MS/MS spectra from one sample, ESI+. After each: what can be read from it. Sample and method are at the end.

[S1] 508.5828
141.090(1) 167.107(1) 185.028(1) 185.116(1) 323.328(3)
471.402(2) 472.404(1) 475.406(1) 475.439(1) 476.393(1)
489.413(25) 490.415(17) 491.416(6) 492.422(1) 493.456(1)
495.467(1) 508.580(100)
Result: Unknown. Elutes at 1181 s.

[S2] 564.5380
81.070(14)(C6H9+) 95.085(24)(C7H11+) 107.085(19)(C8H11+) 109.100(39)(C8H13+) 111.117(13)(C8H15+)
119.086(10)(C9H11+) 121.101(21)(C9H13+) 123.116(24)(C9H15+) 135.116(31)(C10H15+) 137.132(69)(C10H17+)
147.115(10)(C11H15+) 149.132(100) 150.136(10) 151.147(12)(C11H19+) 161.132(10)(C12H17+)
163.147(49)(C12H19+) 177.163(47)(C13H21+) 189.163(12)(C14H21+) 191.179(31)(C14H23+) 203.179(28)(C15H23+)
205.194(20)(C15H25+) 217.195(21)(C16H25+) 239.236(10)(C16H31O+) 273.256(46)(C20H33+) 274.260(12)
529.497(63)(C36H65O2+) 530.501(21) 547.438(17)
Result: C36H70NO3+; most likely C36H66O3 as [M+NH4]+. No structure assigned. Elutes at 1154 s.

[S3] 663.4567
149.132(2) 163.146(2) 191.179(7) 205.197(2) 409.382(3)
439.206(2) 495.266(21)(C30H40O4P+) 496.270(6) 551.329(51)(C34H48O4P+) 552.330(19)
553.332(3) 607.391(89)(C38H56O4P+) 608.395(33) 609.398(7) 663.454(100)(precursor)
Result: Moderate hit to Tris(2,4-di-tert-butylphenyl)phosphate, CC(C)(C)c1ccc(OP(=O)(Oc2ccc(C(C)(C)C)cc2C(C)(C)C)Oc2ccc(C(C)(C)C)cc2C(C)(C)C)c(C(C)(C)C)c1; C42H63O4P as [M+H]+. The formula is firmer than the structure. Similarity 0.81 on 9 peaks. Elutes at 1158 s.

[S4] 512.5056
81.072(5) 83.086(10)(C6H11+) 85.102(3) 95.085(6)(C7H11+) 97.102(19)(C7H13+)
99.116(4) 109.101(4) 111.117(16)(C8H15+) 123.116(3) 125.132(11)(C9H17+)
139.148(8)(C10H19+) 151.147(4)(C11H19+) 153.126(6)(C10H17O+) 153.165(8) 167.179(6)(C12H23+)
169.159(7)(C11H21O+) 171.137(6)(C10H19O2+) 181.196(3) 307.336(4) 325.347(38)(C22H45O+)
326.348(7) 435.456(49)(C30H59O+) 436.461(14) 453.462(3) 477.466(6)(C32H61O2+)
495.476(100)(C32H63O3+) 496.481(33) 497.482(5)
Result: The ion is C32H66NO3+. Elutes at 1174 s.

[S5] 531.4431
145.027(3) 177.054(90)(C10H9O3+) 178.057(10) 195.065(100)(C10H11O4+) 196.067(12)
531.440(20)(precursor)
Result: The ion is C34H59O4+. Elutes at 1192 s.

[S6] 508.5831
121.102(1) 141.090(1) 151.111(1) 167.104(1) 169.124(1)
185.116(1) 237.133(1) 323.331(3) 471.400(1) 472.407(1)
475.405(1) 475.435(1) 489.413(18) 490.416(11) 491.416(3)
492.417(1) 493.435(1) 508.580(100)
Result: No annotation. Elutes at 1182 s.

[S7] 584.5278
95.087(2) 237.225(3) 285.241(2) 311.258(100)(C19H35O3+) 311.320(3)
312.262(22) 313.273(99)(C19H37O3+) 314.276(20) 315.277(2) 339.293(3)
549.488(45)(C35H65O4+) 549.561(2) 550.492(20)
Result: Head-group and chain ions give diacylglycerol: DG 16:0_16:1, C35H66O5, [M+NH4]+. Elutes at 1167 s.

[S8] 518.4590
147.044(33)(C9H7O2+) 148.047(3) 165.055(100)(C9H9O3+) 166.058(11) 501.431(38)(C33H57O3+)
502.433(14) 503.434(3)
Result: C33H60NO3+; most likely C33H56O3 as [M+NH4]+. No structure assigned. Likely class: Cinnamic acids and derivatives. Elutes at 1173 s.
Possible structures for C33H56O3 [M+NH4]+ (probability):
- tetracosyl 3-(4-hydroxyphenyl)prop-2-enoate, CCCCCCCCCCCCCCCCCCCCCCCCOC(=O)C=Cc1ccc(O)cc1, p=47%
- something else, p=53%

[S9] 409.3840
95.085(15)(C7H11+) 97.101(4)(C7H13+) 109.100(27)(C8H13+) 121.101(5)(C9H13+) 123.115(12)
135.117(9)(C10H15+) 137.133(9)(C10H17+) 147.115(5)(C11H15+) 149.132(20) 161.132(5)(C12H17+)
163.147(14)(C12H19+) 177.163(5)(C13H21+) 189.162(6)(C14H21+) 191.179(43)(C14H23+) 192.183(5)
203.179(20)(C15H23+) 204.182(4) 205.195(17)(C15H25+) 206.200(5) 217.195(18)(C16H25+)
218.198(4) 219.208(9) 231.212(7) 245.225(5)(C18H29+) 257.225(4)(C19H29+)
259.245(6) 271.243(8) 409.382(100)(precursor)
Result: The ion is C30H49+. Elutes at 1180 s.
Possible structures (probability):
- beta-amyrin, CC1(C)CCC2(C)CCC3(C)C(=CCC4C5(C)CCC(O)C(C)(C)C5CCC43C)C2C1 as [M+H-H2O]+, p=7%
- Dammarenediol II, CC(C)=CCCC(C)(O)C1CCC2(C)C1CCC1C3(C)CCC(O)C(C)(C)C3CCC12C as [M+H-2H2O]+, p=6%
- something else, p=87%

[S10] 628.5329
81.070(24)(C6H9+) 95.086(18)(C7H11+) 105.070(17)(C8H9+) 107.085(22)(C8H11+) 109.101(19)(C8H13+)
119.086(24)(C9H11+) 121.101(28)(C9H13+) 123.118(12)(C9H15+) 133.101(21)(C10H13+) 135.116(34)(C10H15+)
137.132(28)(C10H17+) 145.101(13)(C11H13+) 147.116(35)(C11H15+) 149.132(20) 159.116(18)(C12H15+)
161.132(30)(C12H17+) 163.148(21)(C12H19+) 173.133(13)(C13H17+) 175.148(18)(C13H19+) 177.164(24)(C13H21+)
187.149(21)(C14H19+) 189.163(31)(C14H21+) 201.163(22)(C15H21+) 203.179(42)(C15H23+) 215.180(50)(C16H23+)
229.195(11)(C17H25+) 271.242(100)(C20H31+) 272.243(19)
Result: C40H70NO4+; most likely C40H66O4 as [M+NH4]+. No structure assigned. Elutes at 1174 s.

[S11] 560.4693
137.058(4)(C8H9O2+) 145.028(5)(C9H5O2+) 177.055(100)(C10H9O3+) 177.129(2) 178.058(10)
195.065(99)(C10H11O4+) 196.071(8) 271.242(3) 543.441(35)(C35H59O4+) 544.445(17)
545.452(3)
Result: C35H62NO4+; most likely C35H58O4 as [M+NH4]+. No structure assigned. Elutes at 1167 s.

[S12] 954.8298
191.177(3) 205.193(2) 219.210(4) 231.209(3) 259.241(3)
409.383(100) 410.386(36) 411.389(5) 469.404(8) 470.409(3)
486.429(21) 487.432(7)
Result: No confident match or formula. Elutes at 1163 s.

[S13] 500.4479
81.069(2) 95.084(6) 109.101(3) 123.117(4) 135.115(2)
137.131(8)(C10H17+) 149.131(5) 151.147(4) 163.147(4) 177.160(3)
179.178(3) 191.179(12)(C14H23+) 203.179(7)(C15H23+) 205.193(4) 217.193(6)(C16H25+)
219.209(6)(C16H27+) 231.211(2) 259.241(8)(C19H31+) 271.243(3) 273.259(3)
409.383(100)(C30H49+) 410.386(36) 411.391(6) 421.438(3) 483.419(4)
Result: C33H58NO2+; most likely C33H54O2 as [M+NH4]+. No structure assigned. Elutes at 1162 s.

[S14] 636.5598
93.071(4) 95.085(4)(C7H11+) 109.099(4) 121.100(4) 123.117(3)
135.114(3) 147.116(2) 149.132(4) 161.131(2) 191.181(2)
205.195(3) 245.221(4) 263.236(7)(C18H31O+) 337.272(90)(C21H37O3+) 338.276(18)
339.288(100)(C21H39O3+) 340.293(20) 341.294(3) 423.390(2) 601.515(38)(C39H69O4+)
602.516(16) 603.514(5) 619.528(6)(C39H71O5+)
Result: DG 18:1_18:2, C39H70O5, [M+NH4]+; diacylglycerol by its class-specific fragments. Elutes at 1185 s.

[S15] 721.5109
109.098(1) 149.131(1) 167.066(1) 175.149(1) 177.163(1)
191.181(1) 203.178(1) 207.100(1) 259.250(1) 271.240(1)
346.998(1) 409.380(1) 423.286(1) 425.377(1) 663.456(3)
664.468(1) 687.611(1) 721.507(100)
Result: Unassigned. Elutes at 1159 s.

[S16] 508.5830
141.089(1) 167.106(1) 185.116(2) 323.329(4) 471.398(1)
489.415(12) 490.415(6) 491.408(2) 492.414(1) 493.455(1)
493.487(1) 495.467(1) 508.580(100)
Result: Unknown. Elutes at 1184 s.

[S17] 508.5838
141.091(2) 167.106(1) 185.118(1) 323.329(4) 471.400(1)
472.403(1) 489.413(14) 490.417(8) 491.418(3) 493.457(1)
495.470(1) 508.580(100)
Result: Unassigned. Elutes at 1183 s.

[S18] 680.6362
88.076(7) 95.085(9)(C7H11+) 109.101(23)(C8H13+) 123.116(13)(C9H15+) 135.117(15)(C10H15+)
137.131(15)(C10H17+) 147.118(9) 149.133(18) 151.076(11)(C9H11O2+) 163.147(14)(C12H19+)
177.164(6)(C13H21+) 189.163(11)(C14H21+) 191.106(11)(C12H15O2+) 191.179(61)(C14H23+) 203.180(21)(C15H23+)
205.194(13)(C15H25+) 217.196(18)(C16H25+) 219.212(9) 245.225(9)(C18H29+) 257.227(14)(C19H29+)
259.243(8)(C19H31+) 271.240(12)(C20H31+) 273.257(7)(C20H33+) 409.310(13) 409.382(100)(C30H49+)
410.385(33) 425.378(12)(C30H49O+) 663.453(16)
Result: C46H82NO2+; most likely C46H78O2 as [M+NH4]+. No structure assigned. Elutes at 1177 s.
Possible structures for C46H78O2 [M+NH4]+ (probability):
- lanosteryl palmitoleate, CCCCCCC=CCCCCCCCC(=O)OC1CCC2(C)C3=C(CCC2C1(C)C)C1(C)CCC(C(C)CCC=C(C)C)C1(C)CC3, p=12%
- C=C(C)C1CCC2(C)CCC3(C)C(CCC4C5(C)CCC(OC(=O)CCCCCCCC=CCCCCCC)C(C)(C)C5CCC43C)C12 (in silico), p=5%
- something else, p=83%

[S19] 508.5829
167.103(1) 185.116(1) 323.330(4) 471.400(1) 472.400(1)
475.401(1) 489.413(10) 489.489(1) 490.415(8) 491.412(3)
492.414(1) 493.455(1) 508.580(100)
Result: Unassigned. Elutes at 1183 s.

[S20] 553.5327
85.103(8) 88.075(10)(C4H10NO+) 95.087(8) 97.102(25)(C7H13+) 109.105(9)
111.115(16) 123.118(11) 125.129(8) 145.111(11) 169.119(12)
169.158(9)(C11H21O+) 203.182(11) 205.193(9)(C15H25+) 211.132(8)(C12H19O3+) 285.278(15)(C18H37O2+)
313.296(8) 323.327(7) 435.456(67)(C30H59O+) 436.450(8)(C29H58NO+) 493.499(8)(C33H65O2+)
495.475(100)(C32H63O3+) 496.483(8) 517.492(8) 519.472(10) 534.454(11)
535.358(8) 535.509(9) 551.591(70)
Result: The ion is C34H69N2O3+. This ion alone may not settle the call. Elutes at 1176 s.

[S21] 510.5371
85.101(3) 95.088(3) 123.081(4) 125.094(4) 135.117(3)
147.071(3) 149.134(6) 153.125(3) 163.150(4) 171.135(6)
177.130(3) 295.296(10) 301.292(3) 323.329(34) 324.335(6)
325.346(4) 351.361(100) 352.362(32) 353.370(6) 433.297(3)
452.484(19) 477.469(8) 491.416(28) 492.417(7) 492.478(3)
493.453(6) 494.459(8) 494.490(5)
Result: Unassigned. Elutes at 1154 s.

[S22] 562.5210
81.070(6)(C6H9+) 95.085(4) 107.083(3) 109.101(5)(C8H13+) 121.102(4)(C9H13+)
123.117(4)(C9H15+) 133.100(3) 147.043(4) 147.116(6)(C11H15+) 149.133(5)
159.117(4)(C12H15+) 161.132(5)(C12H17+) 163.147(5)(C12H19+) 165.055(13)(C9H9O3+) 175.149(6)
177.162(3) 187.148(5)(C14H19+) 189.164(6)(C14H21+) 191.179(17)(C14H23+) 201.162(7)(C15H21+)
215.178(6)(C16H23+) 271.242(100)(C20H31+) 272.245(23) 349.343(5)(C24H45O+) 375.362(7)(C26H47O+)
501.431(3) 527.478(3) 547.441(6)
Result: C36H68NO3+; most likely C36H64O3 as [M+NH4]+. No structure assigned. Elutes at 1176 s.

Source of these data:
Source: Euphorbia hirta
MS platform: Maxis II q-TOF
Preparation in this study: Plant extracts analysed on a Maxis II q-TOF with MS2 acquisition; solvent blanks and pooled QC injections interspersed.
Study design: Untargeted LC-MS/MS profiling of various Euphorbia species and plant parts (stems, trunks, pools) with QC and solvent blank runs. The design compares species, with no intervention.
Material: stem
Data set: Various plant parts
Accession: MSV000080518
